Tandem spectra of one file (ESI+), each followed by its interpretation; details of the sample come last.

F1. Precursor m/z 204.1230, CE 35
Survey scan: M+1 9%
43.0176 [3]
57.0333 [2]
60.0805 [12] <C3H10N+>
84.0441 [6] <C4H6NO+>
85.0281 [100] <C4H5O2+>
204.1225 [3] <C9H18NO4+ precursor>
Interpretation: The ion is C9H18NO4+. Class: Carboxylic acids and derivatives. Eluted at 98 s.

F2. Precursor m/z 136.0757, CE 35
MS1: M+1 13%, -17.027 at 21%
65.0383 [8] <C5H5+ (loss of C3H5NO)>
91.0540 [100] <C7H7+ (loss of CH3NO)>
107.0489 [8] <C7H7O+ (loss of CH3N)>
118.0647 [2]
119.0488 [11] <C8H7O+ (loss of NH3)>
136.0753 [11] <C8H10NO+ precursor>
Interpretation: The ion is C8H10NO+. Class: Phenols. May be an in-source fragment. Eluted at 103 s.

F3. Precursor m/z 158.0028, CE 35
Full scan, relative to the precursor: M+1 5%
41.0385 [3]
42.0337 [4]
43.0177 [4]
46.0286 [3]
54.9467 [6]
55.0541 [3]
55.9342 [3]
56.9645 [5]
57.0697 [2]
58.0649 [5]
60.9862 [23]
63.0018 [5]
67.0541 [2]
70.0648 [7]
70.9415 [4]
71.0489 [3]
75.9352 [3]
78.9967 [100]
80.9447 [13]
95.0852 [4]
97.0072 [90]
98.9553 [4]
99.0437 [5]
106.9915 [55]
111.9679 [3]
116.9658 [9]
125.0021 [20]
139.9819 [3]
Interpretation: Unassigned. Eluted at 98 s.

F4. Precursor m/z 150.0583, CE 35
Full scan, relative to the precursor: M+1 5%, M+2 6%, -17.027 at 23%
42.0336 [3]
43.0177 [6]
44.0239 [2]
44.0493 [18] <C2H6N+>
45.0302 [4]
56.0492 [100] <C3H6N+ (loss of C2H6O2S)>
60.9862 [2]
61.0104 [76] <C2H5S+ (loss of C3H7NO2)>
68.9968 [7]
70.0031 [9]
74.0234 [5] <C2H4NO2+ (loss of C3H8S)>
74.0598 [3]
78.9967 [3]
86.0597 [65]
87.0259 [7] <C4H7S+ (loss of CH5NO2)>
90.0368 [2]
90.9029 [3]
97.0072 [2]
99.0028 [4]
102.0546 [9] <C4H8NO2+ (loss of CH4S)>
104.0524 [23] <C4H10NS+ (loss of CH2O2)>
122.0188 [5]
133.0313 [11] <C5H9O2S+ (loss of NH3)>
Interpretation: Tentative: Methionine (C5H11NO2S, [M+H]+), CSCCC(N)C(=O)O, or a close isomer. Class: Organic acids and derivatives / Carboxylic acids and derivatives. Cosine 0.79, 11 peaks. Eluted at 98 s.

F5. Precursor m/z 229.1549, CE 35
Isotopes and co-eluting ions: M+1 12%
55.0177 [2]
55.0541 [3]
58.0366 [3]
58.0649 [14] <C3H8N+>
59.0727 [4]
60.0806 [14] <C3H10N+>
68.0492 [3]
70.0649 [100] <C4H8N+>
83.0854 [2]
96.0805 [4]
98.0597 [2]
114.0546 [9] <C5H8NO2+>
114.0910 [4]
124.0753 [3]
142.0860 [34] <C7H12NO2+ (loss of C4H9NO)>
229.1543 [33] <C11H21N2O3+ precursor>
Interpretation: The ion is C11H21N2O3+. Class: Carboxylic acids and derivatives. Eluted at 105 s.
Structure candidates for C11H20N2O3 [M]+, most likely first: Tmap, CC(C(=O)N1CCCC1C(=O)[O-])[N+](C)(C)C 0.30; not listed 0.70

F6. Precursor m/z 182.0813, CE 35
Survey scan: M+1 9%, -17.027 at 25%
43.0177 [3]
56.9420 [8]
72.9368 [6]
80.9447 [22]
91.0539 [100] <C7H7+ (loss of C2H5NO3)>
95.0488 [40] <C6H7O+ (loss of C3H5NO2)>
98.9553 [5]
103.0538 [3] <C8H7+ (loss of CH5NO3)>
107.0488 [4] <C7H7O+ (loss of C2H5NO2)>
113.9632 [8]
116.9658 [30]
118.0647 [2] <C8H8N+ (loss of CH2O2 + H2O)>
119.0488 [31] <C8H7O+ (loss of CH5NO2)>
123.0437 [32] <C7H7O2+ (loss of C2H5NO)>
130.9814 [4]
131.9736 [2]
136.0753 [51] <C8H10NO+ (loss of CH2O2)>
139.9817 [5]
147.0435 [6] <C9H7O2+ (loss of H2O + NH3)>
158.9763 [7]
165.0542 [8] <C9H9O3+ (loss of NH3)>
Interpretation: C9H11NO3, [M+H]+: Tyrosine or an isomer (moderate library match). NC(Cc1ccc(O)cc1)C(=O)O. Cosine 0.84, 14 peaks. Eluted at 106 s.

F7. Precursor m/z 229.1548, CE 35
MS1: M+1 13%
58.0649 [15] <C3H8N+>
59.0728 [3]
60.0805 [17] <C3H10N+>
68.0492 [3]
70.0649 [100] <C4H8N+>
96.0805 [5] <C6H10N+>
98.0599 [3]
114.0547 [9] <C5H8NO2+>
114.0910 [4]
124.0755 [4]
142.0860 [35] <C7H12NO2+ (loss of C4H9NO)>
229.1546 [29] <C11H21N2O3+ precursor>
Interpretation: The ion is C11H21N2O3+. Class: Carboxylic acids and derivatives. Eluted at 102 s.
Structure candidates for C11H20N2O3 [M]+, most likely first: Tmap, CC(C(=O)N1CCCC1C(=O)[O-])[N+](C)(C)C 0.30; not listed 0.70

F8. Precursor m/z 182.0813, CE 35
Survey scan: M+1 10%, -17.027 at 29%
80.9447 [8]
91.0540 [100] <C7H7+ benzyl/tropylium>
95.0488 [42] <C6H7O+ from *c1ccc(O)cc1>
103.0538 [2] <C8H7+ (loss of CH5NO3)>
107.0488 [4] <C7H7O+ hydroxybenzyl>
109.0645 [2] <C7H9O+ from *Cc1ccc(O)cc1>
113.9633 [2]
116.9658 [9]
119.0488 [37] <C8H7O+ (loss of CH5NO2)>
123.0437 [34] <C7H7O2+ (loss of C2H5NO)>
136.0753 [52] <C8H10NO+ tyrosine immonium>
147.0437 [6] <C9H7O2+ (loss of H2O + NH3)>
158.9764 [2]
165.0542 [10] <C9H9O3+ (loss of NH3)>
Interpretation: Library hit: Tyrosine; C9H11NO3; [M+H]+; NC(Cc1ccc(O)cc1)C(=O)O. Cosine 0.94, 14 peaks. Eluted at 103 s.

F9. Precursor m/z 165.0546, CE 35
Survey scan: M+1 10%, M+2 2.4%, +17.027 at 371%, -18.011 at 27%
43.0177 [4] <C2H3O+>
65.0383 [6] <C5H5+>
67.0540 [4] <C5H7+ (loss of C4H2O3)>
77.0383 [14] <C6H5+ (loss of C3H4O3)>
80.9448 [8]
81.0696 [3]
82.9416 [3]
91.0539 [32] <C7H7+ (loss of C2H2O3)>
93.0696 [3]
95.0488 [100] <C6H7O+ (loss of C3H2O2)>
103.0539 [4] <C8H7+ (loss of CH2O3)>
105.0444 [4]
109.0644 [4]
116.9658 [4]
118.9627 [4]
119.0488 [25] <C8H7O+ (loss of CH2O2)>
123.0437 [46] <C7H7O2+ (loss of C2H2O)>
141.9778 [5]
147.0437 [5] <C9H7O2+ (loss of H2O)>
Interpretation: The ion is C9H9O3+. Eluted at 103 s.

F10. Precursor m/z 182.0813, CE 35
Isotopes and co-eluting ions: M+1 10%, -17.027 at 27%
77.0383 [4] <C6H5+ phenyl>
80.9448 [3]
91.0540 [100] <C7H7+ benzyl/tropylium>
95.0489 [41] <C6H7O+ from *c1ccc(O)cc1>
103.0540 [2] <C8H7+ (loss of CH5NO3)>
107.0489 [4] <C7H7O+ hydroxybenzyl>
109.0645 [2] <C7H9O+ from *Cc1ccc(O)cc1>
116.9659 [2]
119.0489 [36] <C8H7O+ (loss of CH5NO2)>
123.0438 [35] <C7H7O2+ (loss of C2H5NO)>
136.0754 [53] <C8H10NO+ tyrosine immonium>
147.0438 [6] <C9H7O2+ (loss of H2O + NH3)>
165.0544 [10] <C9H9O3+ (loss of NH3)>
Interpretation: Neutral formula C9H11NO3 ([M+H]+); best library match Tyrosine, SMILES NC(Cc1ccc(O)cc1)C(=O)O. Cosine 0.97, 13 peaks. Eluted at 98 s.

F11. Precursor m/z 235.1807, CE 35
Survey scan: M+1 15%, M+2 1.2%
58.0649 [4]
86.0962 [100] <C5H12N+>
Interpretation: Ion C14H23N2O+, likely [M+H]+ of C14H22N2O; structure open. Eluted at 105 s.

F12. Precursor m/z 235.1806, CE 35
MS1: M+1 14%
58.0649 [4]
86.0961 [100] <C5H12N+>
235.1802 [2] <C14H23N2O+ precursor>
Interpretation: Ion C14H23N2O+, likely [M+H]+ of C14H22N2O; structure open. Eluted at 102 s.

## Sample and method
Sample origin: Homo sapiens
Acquired on: Thermo Orbitrap Fusion Lumos Tribrid
Sample metadata: clinical group: leukemia, short-term responder to CD19 CAR T therapy; material: bone marrow serum; method: reversed-phase positive; treatment: CD19 CAR T cell therapy; time: day 28 after CAR T infusion; outcome: Short term responders
Study: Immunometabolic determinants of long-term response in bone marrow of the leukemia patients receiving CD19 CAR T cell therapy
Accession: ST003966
